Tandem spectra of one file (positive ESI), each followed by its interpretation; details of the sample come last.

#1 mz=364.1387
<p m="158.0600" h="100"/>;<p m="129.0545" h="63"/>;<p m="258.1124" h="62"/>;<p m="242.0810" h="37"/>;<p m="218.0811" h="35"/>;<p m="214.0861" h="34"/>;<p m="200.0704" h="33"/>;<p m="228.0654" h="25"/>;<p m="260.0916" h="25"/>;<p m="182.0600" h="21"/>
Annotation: Ion C18H22NO7+, likely [M+H]+ of C18H21NO7; structure open. Retention time: 261 s.
Annotated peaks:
- 260.0916 C14H14NO4+
- 258.1124 C15H16NO3+
- 242.0810 C14H12NO3+
- 228.0654 C13H10NO3+
- 218.0811 C12H12NO3+
- 214.0861 C13H12NO2+
- 200.0704 C12H10NO2+
- 182.0600 C12H8NO+
- 158.0600 C10H8NO+
- 129.0545 C6H9O3+

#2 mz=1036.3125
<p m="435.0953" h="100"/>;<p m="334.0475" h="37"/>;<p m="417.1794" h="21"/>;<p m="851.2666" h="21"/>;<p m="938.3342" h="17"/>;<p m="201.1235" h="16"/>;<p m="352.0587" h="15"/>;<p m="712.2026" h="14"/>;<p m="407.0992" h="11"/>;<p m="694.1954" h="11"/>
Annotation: Unknown. Retention time: 223 s.

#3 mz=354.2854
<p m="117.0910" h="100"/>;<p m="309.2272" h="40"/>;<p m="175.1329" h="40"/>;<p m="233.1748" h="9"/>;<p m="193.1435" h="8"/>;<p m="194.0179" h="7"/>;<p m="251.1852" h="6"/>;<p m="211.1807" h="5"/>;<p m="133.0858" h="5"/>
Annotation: Ion C17H40NO6+, likely [M+NH4]+ of C17H36O6; structure open. Class: Organooxygen compounds. Retention time: 208 s.
Candidates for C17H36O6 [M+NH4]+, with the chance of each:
- CCOCC(C)OCC(C)OCC(C)OCC(C)OCC(C)O: 43%
- CCOC(C)COC(C)COC(C)COC(C)COC(C)CO: 11%
- CCOCCCOCCCOCCCOCCCOCCCO (in silico): 3%
- not listed: 43%
Annotated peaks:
- 309.2272 C15H33O6+
- 251.1852 C12H27O5+
- 193.1435 C9H21O4+
- 175.1329 C9H19O3+
- 133.0858 C6H13O3+
- 117.0910 C6H13O2+

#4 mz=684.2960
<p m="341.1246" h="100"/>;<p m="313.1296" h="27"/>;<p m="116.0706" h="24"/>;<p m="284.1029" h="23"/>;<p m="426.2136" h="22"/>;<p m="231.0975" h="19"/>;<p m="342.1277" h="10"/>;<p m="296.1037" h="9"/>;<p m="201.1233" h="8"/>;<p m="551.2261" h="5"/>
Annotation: Ion C32H42N7O10+, likely [M+H]+ of C32H41N7O10; structure open. Class: Polypeptides. Retention time: 211 s.
Annotated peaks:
- 296.1037 C16H14N3O3+
- 284.1029 C15H14N3O3+
- 231.0975 C9H15N2O5+
- 201.1233 C9H17N2O3+
- 116.0706 C5H10NO2+

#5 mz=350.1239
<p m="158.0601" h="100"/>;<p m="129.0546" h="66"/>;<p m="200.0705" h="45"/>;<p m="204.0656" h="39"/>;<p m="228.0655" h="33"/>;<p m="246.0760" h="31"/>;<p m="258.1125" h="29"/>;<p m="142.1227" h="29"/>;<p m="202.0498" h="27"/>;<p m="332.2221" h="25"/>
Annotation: Ion C17H20NO7+, likely [M+H]+ of C17H19NO7; structure open. Retention time: 208 s.
Annotated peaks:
- 258.1125 C15H16NO3+
- 246.0760 C13H12NO4+
- 228.0655 C13H10NO3+
- 204.0656 C11H10NO3+
- 202.0498 C11H8NO3+
- 200.0705 C12H10NO2+
- 158.0601 C10H8NO+
- 129.0546 C6H9O3+

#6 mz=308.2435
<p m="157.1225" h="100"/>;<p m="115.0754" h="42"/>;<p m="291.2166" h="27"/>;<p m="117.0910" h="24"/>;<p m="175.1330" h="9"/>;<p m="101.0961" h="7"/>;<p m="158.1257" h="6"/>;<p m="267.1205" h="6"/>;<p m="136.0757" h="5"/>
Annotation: Ion C15H34NO5+, likely [M+NH4]+ of C15H30O5; structure open. Retention time: 280 s.
Annotated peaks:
- 291.2166 C15H31O5+
- 175.1330 C9H19O3+
- 157.1225 C9H17O2+
- 117.0910 C6H13O2+
- 115.0754 C6H11O2+
- 101.0961 C6H13O+

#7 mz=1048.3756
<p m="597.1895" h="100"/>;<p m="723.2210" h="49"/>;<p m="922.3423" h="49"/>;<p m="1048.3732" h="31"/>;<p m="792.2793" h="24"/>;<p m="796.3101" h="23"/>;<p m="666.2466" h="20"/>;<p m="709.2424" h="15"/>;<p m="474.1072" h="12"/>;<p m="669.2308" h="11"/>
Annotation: No confident match or formula. Retention time: 243 s.

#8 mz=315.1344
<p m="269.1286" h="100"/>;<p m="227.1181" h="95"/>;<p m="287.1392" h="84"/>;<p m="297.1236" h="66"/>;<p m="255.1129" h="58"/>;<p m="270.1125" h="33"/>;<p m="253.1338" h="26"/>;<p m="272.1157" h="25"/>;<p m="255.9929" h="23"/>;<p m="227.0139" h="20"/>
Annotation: Ion C17H19N2O4+, likely [M+H]+ of C17H18N2O4; structure open. Class: Tetrapyrroles and derivatives. Retention time: 277 s.
Candidates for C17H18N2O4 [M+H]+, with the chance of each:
- C=CC1=C(C)C(=O)NC1=Cc1[nH]c(C=O)c(CCC(=O)O)c1C: 18%
- C=CC1=C(C)C(=Cc2[nH]c(C=O)c(CCC(=O)O)c2C)NC1=O: 9%
- not listed: 73%
Annotated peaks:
- 297.1236 C17H17N2O3+
- 287.1392 C16H19N2O3+
- 272.1157 C15H16N2O3+•
- 270.1125 C16H16NO3+
- 269.1286 C16H17N2O2+
- 255.1129 C15H15N2O2+
- 253.1338 C16H17N2O+
- 227.1181 C14H15N2O+

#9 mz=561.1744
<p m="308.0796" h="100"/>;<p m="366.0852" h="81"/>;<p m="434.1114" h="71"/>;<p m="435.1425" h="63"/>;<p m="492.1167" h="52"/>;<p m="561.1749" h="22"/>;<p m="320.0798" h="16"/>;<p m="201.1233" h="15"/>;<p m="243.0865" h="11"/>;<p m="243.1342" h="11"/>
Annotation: No annotation. Retention time: 266 s.

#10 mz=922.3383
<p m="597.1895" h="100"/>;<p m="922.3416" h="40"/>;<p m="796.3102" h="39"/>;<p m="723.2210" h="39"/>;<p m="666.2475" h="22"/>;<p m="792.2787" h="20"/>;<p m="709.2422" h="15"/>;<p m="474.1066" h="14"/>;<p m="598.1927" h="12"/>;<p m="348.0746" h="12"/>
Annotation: Unassigned. Retention time: 258 s.

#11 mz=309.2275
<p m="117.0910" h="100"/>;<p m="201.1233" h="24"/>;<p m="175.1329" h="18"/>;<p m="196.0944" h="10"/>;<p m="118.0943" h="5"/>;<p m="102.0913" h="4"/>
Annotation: Ion C15H33O6+, likely [M+H]+ of C15H32O6; structure open. Class: Organooxygen compounds. Retention time: 206 s.
Candidates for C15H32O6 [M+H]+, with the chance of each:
- PPG (5), CC(O)COC(C)COC(C)COC(C)COC(C)CO: 19%
- OCCCOCCCOCCCOCCCOCCCO: 10%
- CC(O)COCC(C)OC(C)COCC(C)OC(C)CO: 8%
- CC(O)COC(C)COCC(C)OCC(C)OCC(C)O: 5%
- CC(O)COCC(C)OCC(C)OCC(C)OCC(C)O (in silico): 3%
- not listed: 55%
Annotated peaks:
- 175.1329 C9H19O3+
- 117.0910 C6H13O2+

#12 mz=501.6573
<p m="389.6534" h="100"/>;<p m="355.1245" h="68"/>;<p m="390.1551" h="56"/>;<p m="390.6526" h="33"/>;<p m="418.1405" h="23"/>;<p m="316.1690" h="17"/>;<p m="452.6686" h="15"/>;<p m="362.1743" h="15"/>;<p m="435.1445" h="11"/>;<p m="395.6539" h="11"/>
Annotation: No annotation. Retention time: 267 s.

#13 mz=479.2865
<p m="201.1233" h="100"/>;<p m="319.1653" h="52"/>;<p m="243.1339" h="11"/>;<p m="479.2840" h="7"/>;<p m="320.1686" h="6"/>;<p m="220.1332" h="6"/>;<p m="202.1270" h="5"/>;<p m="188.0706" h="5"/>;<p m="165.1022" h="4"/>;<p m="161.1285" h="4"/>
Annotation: Ion C24H39N4O6+, likely [M+H]+ of C24H38N4O6; structure open. Class: Benzene and substituted derivatives. Retention time: 218 s.
Candidates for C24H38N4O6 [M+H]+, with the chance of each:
- Terragine D, CC(=O)NCCCCCN(O)C(=O)CCC(=O)NCCCCCN(O)C(=O)Cc1ccccc1: 17%
- CC(=O)N(O)CCCCCNC(=O)CCC(=O)N(O)CCCCCNC(=O)Cc1ccccc1 (in silico): 5%
- not listed: 78%
Annotated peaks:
- 479.2840 precursor
- 319.1653 C17H23N2O4+
- 243.1339 C11H19N2O4+
- 220.1332 C13H18NO2+
- 201.1233 C9H17N2O3+
- 188.0706 C11H10NO2+
- 165.1022 C9H13N2O+
- 161.1285 C7H17N2O2+

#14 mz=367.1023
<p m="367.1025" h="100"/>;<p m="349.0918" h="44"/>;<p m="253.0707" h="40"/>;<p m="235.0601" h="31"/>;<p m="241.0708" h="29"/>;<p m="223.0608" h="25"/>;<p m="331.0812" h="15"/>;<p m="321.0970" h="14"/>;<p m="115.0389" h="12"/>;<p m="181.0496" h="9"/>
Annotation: Composition C17H19O9+; not identified further. Retention time: 200 s.
Annotated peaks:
- 367.1025 precursor
- 349.0918 C17H17O8+
- 331.0812 C17H15O7+
- 321.0970 C16H17O7+
- 253.0707 C12H13O6+
- 241.0708 C11H13O6+
- 235.0601 C12H11O5+
- 223.0608 C11H11O5+
- 181.0496 C9H9O4+
- 115.0389 C5H7O3+

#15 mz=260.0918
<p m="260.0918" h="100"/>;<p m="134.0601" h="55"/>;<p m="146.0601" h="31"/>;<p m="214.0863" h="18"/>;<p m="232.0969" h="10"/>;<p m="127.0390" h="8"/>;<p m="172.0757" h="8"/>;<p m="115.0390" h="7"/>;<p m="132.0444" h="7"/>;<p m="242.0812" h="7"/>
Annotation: Ion C14H14NO4+, likely [M+H]+ of C14H13NO4; structure open. Class: Indoles and derivatives. Retention time: 193 s.
Candidates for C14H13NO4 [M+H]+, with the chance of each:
- O=C1CCC(COc2c[nH]c3ccccc23)OC1=O (in silico): 8%
- CC1=CC(OCC2C(=O)Nc3ccccc32)OC1=O: 5%
- not listed: 87%
Annotated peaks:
- 260.0918 precursor
- 242.0812 C14H12NO3+
- 232.0969 C13H14NO3+
- 214.0863 C13H12NO2+
- 172.0757 C11H10NO+
- 146.0601 C9H8NO+
- 134.0601 C8H8NO+
- 132.0444 C8H6NO+
- 127.0390 C6H7O3+
- 115.0390 C5H7O3+

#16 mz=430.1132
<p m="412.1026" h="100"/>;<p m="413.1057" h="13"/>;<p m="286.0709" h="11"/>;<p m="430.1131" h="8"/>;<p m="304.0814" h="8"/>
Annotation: The ion is best explained as C21H20NO9+. Retention time: 233 s.
Annotated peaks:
- 430.1131 precursor
- 412.1026 C21H18NO8+
- 304.0814 C15H14NO6+
- 286.0709 C15H12NO5+

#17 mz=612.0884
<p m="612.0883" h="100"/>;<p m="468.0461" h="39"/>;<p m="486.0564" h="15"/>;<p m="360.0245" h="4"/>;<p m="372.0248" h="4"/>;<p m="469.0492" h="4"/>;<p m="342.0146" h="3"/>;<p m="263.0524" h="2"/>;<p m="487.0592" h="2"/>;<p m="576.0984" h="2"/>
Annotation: Not annotated. Retention time: 286 s.

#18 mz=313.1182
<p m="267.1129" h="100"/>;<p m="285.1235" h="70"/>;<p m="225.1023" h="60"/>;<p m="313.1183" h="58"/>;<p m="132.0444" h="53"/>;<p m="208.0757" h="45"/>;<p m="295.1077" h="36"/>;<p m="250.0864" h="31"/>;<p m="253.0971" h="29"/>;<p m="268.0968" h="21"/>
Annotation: Composition C17H17N2O4+; not identified further. Retention time: 221 s.
Annotated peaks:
- 313.1183 precursor
- 295.1077 C17H15N2O3+
- 285.1235 C16H17N2O3+
- 268.0968 C16H14NO3+
- 267.1129 C16H15N2O2+
- 253.0971 C15H13N2O2+
- 250.0864 C16H12NO2+
- 225.1023 C14H13N2O+
- 208.0757 C14H10NO+
- 132.0444 C8H6NO+

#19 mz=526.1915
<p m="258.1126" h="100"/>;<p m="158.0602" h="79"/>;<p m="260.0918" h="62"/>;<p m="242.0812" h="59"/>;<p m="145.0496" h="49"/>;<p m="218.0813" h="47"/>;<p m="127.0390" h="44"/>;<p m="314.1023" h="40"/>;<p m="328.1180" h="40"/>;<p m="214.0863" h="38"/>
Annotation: Ion C24H32NO12+, likely [M+H]+ of C24H31NO12; structure open. Retention time: 248 s.
Annotated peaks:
- 328.1180 C18H18NO5+
- 314.1023 C17H16NO5+
- 260.0918 C14H14NO4+
- 258.1126 C15H16NO3+
- 242.0812 C14H12NO3+
- 218.0813 C12H12NO3+
- 214.0863 C13H12NO2+
- 158.0602 C10H8NO+
- 145.0496 C6H9O4+
- 127.0390 C6H7O3+

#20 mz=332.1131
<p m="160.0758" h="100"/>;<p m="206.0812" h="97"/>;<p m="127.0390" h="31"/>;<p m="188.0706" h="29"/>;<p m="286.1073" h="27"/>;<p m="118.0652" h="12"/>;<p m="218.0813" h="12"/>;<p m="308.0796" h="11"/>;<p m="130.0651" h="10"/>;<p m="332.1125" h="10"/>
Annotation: Ion C17H18NO6+, likely [M+H]+ of C17H17NO6; structure open. Retention time: 216 s.
Annotated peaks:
- 332.1125 precursor
- 286.1073 C16H16NO4+
- 218.0813 C12H12NO3+
- 206.0812 C11H12NO3+
- 188.0706 C11H10NO2+
- 160.0758 C10H10NO+
- 130.0651 C9H8N+
- 127.0390 C6H7O3+
- 118.0652 C8H8N+

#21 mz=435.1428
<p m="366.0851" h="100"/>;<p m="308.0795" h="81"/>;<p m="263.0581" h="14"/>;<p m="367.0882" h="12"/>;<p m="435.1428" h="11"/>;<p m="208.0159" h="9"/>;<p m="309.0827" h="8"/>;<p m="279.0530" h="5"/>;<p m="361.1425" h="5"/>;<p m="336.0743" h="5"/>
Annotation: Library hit: Cn1cc(C2=NC(C)(C(=O)NC(C(=O)O)C3CCCN3)CO2)c2c(O)cc(Cl)cc21; C20H23ClN4O5; [M+H]+. Regioisomers cannot be ruled out by MS2. Class: Organic acids and derivatives > Carboxylic acids and derivatives. Retention time: 259 s.
Annotated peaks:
- 435.1428 precursor
- 366.0851 C16H17ClN3O5+
- 361.1425 C18H22ClN4O2+
- 336.0743 C15H15ClN3O4+
- 308.0795 C14H15ClN3O3+ from *NC(=O)C1(C)COC(c2cn(C)c3cc(Cl)cc(O)c23)=N1
- 279.0530 C13H12ClN2O3+
- 263.0581 C13H12ClN2O2+ from *C1(C)COC(c2cn(C)c3cc(Cl)cc(O)c23)=N1
- 208.0159 C10H7ClNO2+

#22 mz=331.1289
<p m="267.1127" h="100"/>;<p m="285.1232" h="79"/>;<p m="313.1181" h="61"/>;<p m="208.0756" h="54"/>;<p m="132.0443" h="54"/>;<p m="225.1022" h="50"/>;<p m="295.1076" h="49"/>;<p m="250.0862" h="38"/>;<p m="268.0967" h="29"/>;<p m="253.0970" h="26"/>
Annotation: Ion C17H19N2O5+, likely [M+H]+ of C17H18N2O5; structure open. Retention time: 220 s.
Annotated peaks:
- 313.1181 C17H17N2O4+
- 295.1076 C17H15N2O3+
- 285.1232 C16H17N2O3+
- 268.0967 C16H14NO3+
- 267.1127 C16H15N2O2+
- 253.0970 C15H13N2O2+
- 250.0862 C16H12NO2+
- 225.1022 C14H13N2O+
- 208.0756 C14H10NO+
- 132.0443 C8H6NO+

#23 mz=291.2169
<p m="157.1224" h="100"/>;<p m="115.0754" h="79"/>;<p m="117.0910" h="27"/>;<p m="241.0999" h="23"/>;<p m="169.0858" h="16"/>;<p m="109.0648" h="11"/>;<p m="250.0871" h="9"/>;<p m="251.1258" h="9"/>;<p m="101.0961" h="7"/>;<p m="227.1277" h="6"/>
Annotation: Ion C15H31O5+, likely [M+H]+ of C15H30O5; structure open. Retention time: 280 s.
Annotated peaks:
- 157.1224 C9H17O2+
- 117.0910 C6H13O2+
- 115.0754 C6H11O2+
- 109.0648 C7H9O+
- 101.0961 C6H13O+

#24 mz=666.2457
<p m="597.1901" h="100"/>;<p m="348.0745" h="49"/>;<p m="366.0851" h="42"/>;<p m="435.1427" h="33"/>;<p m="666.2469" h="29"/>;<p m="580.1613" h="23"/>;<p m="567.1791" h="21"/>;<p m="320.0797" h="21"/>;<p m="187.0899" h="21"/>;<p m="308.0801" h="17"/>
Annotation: Level 4: C33H35F3N7O3S+. Retention time: 266 s.
Annotated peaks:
- 666.2469 precursor
- 597.1901 C29H28F3N6O3S+
- 580.1613 C29H25F3N5O3S+

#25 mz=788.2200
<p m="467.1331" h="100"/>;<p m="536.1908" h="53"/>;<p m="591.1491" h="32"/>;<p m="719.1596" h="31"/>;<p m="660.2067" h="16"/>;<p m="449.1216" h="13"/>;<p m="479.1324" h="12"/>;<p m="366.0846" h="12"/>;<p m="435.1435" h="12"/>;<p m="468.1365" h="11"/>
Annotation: No confident match or formula. Retention time: 215 s.

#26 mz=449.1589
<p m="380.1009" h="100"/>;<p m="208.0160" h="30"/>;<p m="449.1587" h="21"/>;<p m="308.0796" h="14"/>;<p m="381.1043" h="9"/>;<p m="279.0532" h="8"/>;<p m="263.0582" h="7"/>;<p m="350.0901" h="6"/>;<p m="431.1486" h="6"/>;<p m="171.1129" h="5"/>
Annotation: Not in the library, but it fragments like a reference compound (Cn1cc(C2=NC(C)(C(=O)NC(C(=O)O)C3CCCN3)CO2)c2c(O)cc(Cl)cc21) offset by +14.0157 = +CH2. (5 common, 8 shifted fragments) Formula C21H25ClN4O5, [M+H]+. The formula is firmer than the structure. Retention time: 285 s.
Annotated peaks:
- 449.1587 precursor
- 431.1486 C21H24ClN4O4+
- 380.1009 C17H19ClN3O5+
- 350.0901 C16H17ClN3O4+
- 308.0796 C14H15ClN3O3+
- 279.0532 C13H12ClN2O3+
- 263.0582 C13H12ClN2O2+
- 208.0160 C10H7ClNO2+
- 171.1129 C8H15N2O2+

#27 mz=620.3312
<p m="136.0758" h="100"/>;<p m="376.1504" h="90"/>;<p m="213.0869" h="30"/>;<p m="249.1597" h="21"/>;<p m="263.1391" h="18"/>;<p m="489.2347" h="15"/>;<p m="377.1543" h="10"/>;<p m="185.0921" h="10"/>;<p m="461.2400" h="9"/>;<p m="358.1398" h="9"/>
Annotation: Ion C30H46N5O9+, likely [M+H]+ of C30H45N5O9; structure open. Class: Polypeptides. Retention time: 198 s.
Annotated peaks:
- 489.2347 C24H33N4O7+
- 461.2400 C23H33N4O6+
- 376.1504 C18H22N3O6+
- 358.1398 C18H20N3O5+
- 263.1391 C14H19N2O3+
- 249.1597 C14H21N2O2+
- 213.0869 C9H13N2O4+
- 185.0921 C8H13N2O3+
- 136.0758 C8H10NO+

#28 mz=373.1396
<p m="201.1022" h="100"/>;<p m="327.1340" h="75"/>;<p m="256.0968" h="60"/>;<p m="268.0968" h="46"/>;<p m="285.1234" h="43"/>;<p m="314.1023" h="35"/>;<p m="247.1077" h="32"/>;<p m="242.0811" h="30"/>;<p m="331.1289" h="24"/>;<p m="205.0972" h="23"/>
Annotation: Ion C19H21N2O6+, likely [M+H]+ of C19H20N2O6; structure open. Retention time: 210 s.
Annotated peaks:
- 331.1289 C17H19N2O5+
- 327.1340 C18H19N2O4+
- 314.1023 C17H16NO5+
- 285.1234 C16H17N2O3+
- 268.0968 C16H14NO3+
- 256.0968 C15H14NO3+
- 247.1077 C13H15N2O3+
- 242.0811 C14H12NO3+
- 205.0972 C11H13N2O2+
- 201.1022 C12H13N2O+

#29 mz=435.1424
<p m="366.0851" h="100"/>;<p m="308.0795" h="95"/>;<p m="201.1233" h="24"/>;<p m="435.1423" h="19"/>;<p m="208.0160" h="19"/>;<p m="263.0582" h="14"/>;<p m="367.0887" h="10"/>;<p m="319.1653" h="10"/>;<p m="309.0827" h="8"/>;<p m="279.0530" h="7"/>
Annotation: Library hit: Cn1cc(C2=NC(C)(C(=O)NC(C(=O)O)C3CCCN3)CO2)c2c(O)cc(Cl)cc21; C20H23ClN4O5; [M+H]+. Regioisomers cannot be ruled out by MS2. Compound class: Carboxylic acids and derivatives. Retention time: 237 s.
Annotated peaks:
- 435.1423 precursor
- 366.0851 C16H17ClN3O5+
- 308.0795 C14H15ClN3O3+ from *NC(=O)C1(C)COC(c2cn(C)c3cc(Cl)cc(O)c23)=N1
- 279.0530 C13H12ClN2O3+
- 263.0582 C13H12ClN2O2+ from *C1(C)COC(c2cn(C)c3cc(Cl)cc(O)c23)=N1
- 208.0160 C10H7ClNO2+

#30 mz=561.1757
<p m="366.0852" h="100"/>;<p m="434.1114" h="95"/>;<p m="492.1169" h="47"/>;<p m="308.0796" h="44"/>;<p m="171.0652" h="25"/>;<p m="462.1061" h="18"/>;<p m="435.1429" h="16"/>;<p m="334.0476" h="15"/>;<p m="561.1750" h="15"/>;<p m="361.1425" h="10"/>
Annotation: No annotation. Retention time: 239 s.

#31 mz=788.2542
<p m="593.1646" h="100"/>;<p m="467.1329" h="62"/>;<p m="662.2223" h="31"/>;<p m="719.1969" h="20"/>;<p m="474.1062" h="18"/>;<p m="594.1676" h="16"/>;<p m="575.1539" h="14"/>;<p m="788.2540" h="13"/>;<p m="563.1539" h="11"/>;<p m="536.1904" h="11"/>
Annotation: No annotation. Retention time: 228 s.

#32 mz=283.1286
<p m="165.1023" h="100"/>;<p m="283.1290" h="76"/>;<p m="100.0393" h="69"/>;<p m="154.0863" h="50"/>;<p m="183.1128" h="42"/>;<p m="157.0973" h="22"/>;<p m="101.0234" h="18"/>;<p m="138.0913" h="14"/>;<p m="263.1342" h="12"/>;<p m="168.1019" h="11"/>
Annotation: Composition C13H19N2O5+; not identified further. Retention time: 199 s.
Annotated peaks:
- 283.1290 precursor
- 183.1128 C9H15N2O2+
- 168.1019 C9H14NO2+
- 165.1023 C9H13N2O+
- 157.0973 C7H13N2O2+
- 154.0863 C8H12NO2+
- 138.0913 C8H12NO+
- 101.0234 C4H5O3+
- 100.0393 C4H6NO2+

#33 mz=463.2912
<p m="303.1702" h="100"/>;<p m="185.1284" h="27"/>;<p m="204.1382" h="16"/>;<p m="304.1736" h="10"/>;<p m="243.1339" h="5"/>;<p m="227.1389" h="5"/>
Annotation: Ion C24H39N4O5+, likely [M+H]+ of C24H38N4O5; structure open. Retention time: 214 s.
Candidates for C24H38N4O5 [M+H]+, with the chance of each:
- CC(=O)NCCCCCN(O)C(=O)CCC(=O)NCCCCCNC(=O)Cc1ccccc1 (in silico): 10%
- CC(=O)N(O)CCCCCNC(=O)CCC(=O)N(O)CCCCc1cccc(CC2CC2)n1: 9%
- not listed: 81%
Annotated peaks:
- 303.1702 C17H23N2O3+
- 243.1339 C11H19N2O4+
- 227.1389 C11H19N2O3+
- 204.1382 C13H18NO+
- 185.1284 C9H17N2O2+

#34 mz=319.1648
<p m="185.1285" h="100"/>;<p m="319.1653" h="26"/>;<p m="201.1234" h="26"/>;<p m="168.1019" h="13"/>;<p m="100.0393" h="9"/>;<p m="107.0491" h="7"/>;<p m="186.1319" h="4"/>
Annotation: Tentative composition C17H23N2O4+. Retention time: 213 s.
Annotated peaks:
- 319.1653 precursor
- 201.1234 C9H17N2O3+
- 185.1285 C9H17N2O2+
- 168.1019 C9H14NO2+
- 107.0491 C7H7O+
- 100.0393 C4H6NO2+

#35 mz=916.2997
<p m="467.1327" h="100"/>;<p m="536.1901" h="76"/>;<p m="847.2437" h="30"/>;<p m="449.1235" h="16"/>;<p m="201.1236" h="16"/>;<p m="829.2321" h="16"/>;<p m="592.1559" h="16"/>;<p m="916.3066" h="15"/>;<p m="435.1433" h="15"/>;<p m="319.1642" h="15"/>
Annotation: No confident match or formula. Retention time: 269 s.

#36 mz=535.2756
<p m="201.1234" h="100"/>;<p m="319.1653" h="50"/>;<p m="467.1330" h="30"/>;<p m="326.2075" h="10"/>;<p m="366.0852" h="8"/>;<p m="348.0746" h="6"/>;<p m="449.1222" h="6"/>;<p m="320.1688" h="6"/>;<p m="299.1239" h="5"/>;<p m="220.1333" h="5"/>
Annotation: Composition C26H39N4O8+; not identified further. Class: Benzene and substituted derivatives. Retention time: 231 s.
Candidates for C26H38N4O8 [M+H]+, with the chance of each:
- O=C(CCC(=O)N(O)CCCC(O)CN1C(=O)CCC1=O)NCCCCCN(O)C(=O)Cc1ccccc1 (in silico): 10%
- O=C(CCC(=O)N(O)CCCCCN1C(=O)CCC1=O)NCCCCCN(O)C(=O)Cc1ccccc1O (in silico): 4%
- not listed: 86%
Annotated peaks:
- 326.2075 C16H28N3O4+
- 319.1653 C17H23N2O4+
- 299.1239 C13H19N2O6+
- 220.1333 C13H18NO2+
- 201.1234 C9H17N2O3+

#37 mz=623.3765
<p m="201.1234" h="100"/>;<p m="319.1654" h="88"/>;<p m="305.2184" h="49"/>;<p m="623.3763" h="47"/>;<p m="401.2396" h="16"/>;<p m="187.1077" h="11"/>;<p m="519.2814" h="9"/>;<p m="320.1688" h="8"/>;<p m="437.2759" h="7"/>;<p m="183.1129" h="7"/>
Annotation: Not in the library, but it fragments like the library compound (CC(=O)N(O)CCCCNC(=O)CCC(=O)N(O)CCCCCNC(=O)CCC(=O)N(O)CCCCCN) offset by +76.0313 = +C6H4. (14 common, 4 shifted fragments) So [M+H]+ of C30H50N6O8. Treat the relationship as a lead only. Retention time: 192 s.
Annotated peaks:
- 623.3763 precursor
- 437.2759 C22H37N4O5+
- 401.2396 C18H33N4O6+
- 305.2184 C13H29N4O4+
- 201.1234 C9H17N2O3+
- 187.1077 C8H15N2O3+
- 183.1129 C9H15N2O2+

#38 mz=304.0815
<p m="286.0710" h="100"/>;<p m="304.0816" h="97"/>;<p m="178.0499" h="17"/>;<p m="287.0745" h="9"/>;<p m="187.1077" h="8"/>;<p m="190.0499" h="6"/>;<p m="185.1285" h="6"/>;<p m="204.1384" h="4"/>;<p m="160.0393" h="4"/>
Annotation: Ion C15H14NO6+, likely [M+H]+ of C15H13NO6; structure open. Retention time: 216 s.
Annotated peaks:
- 304.0816 precursor
- 286.0710 C15H12NO5+
- 190.0499 C10H8NO3+
- 178.0499 C9H8NO3+
- 160.0393 C9H6NO2+

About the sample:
Sample origin: Streptomyces sp.
Instrument: Q Exactive
Medium: ISP-2 agar
Method: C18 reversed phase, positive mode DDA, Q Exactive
Time: 14 days
Extract: methanol
Material: culture extract
Project: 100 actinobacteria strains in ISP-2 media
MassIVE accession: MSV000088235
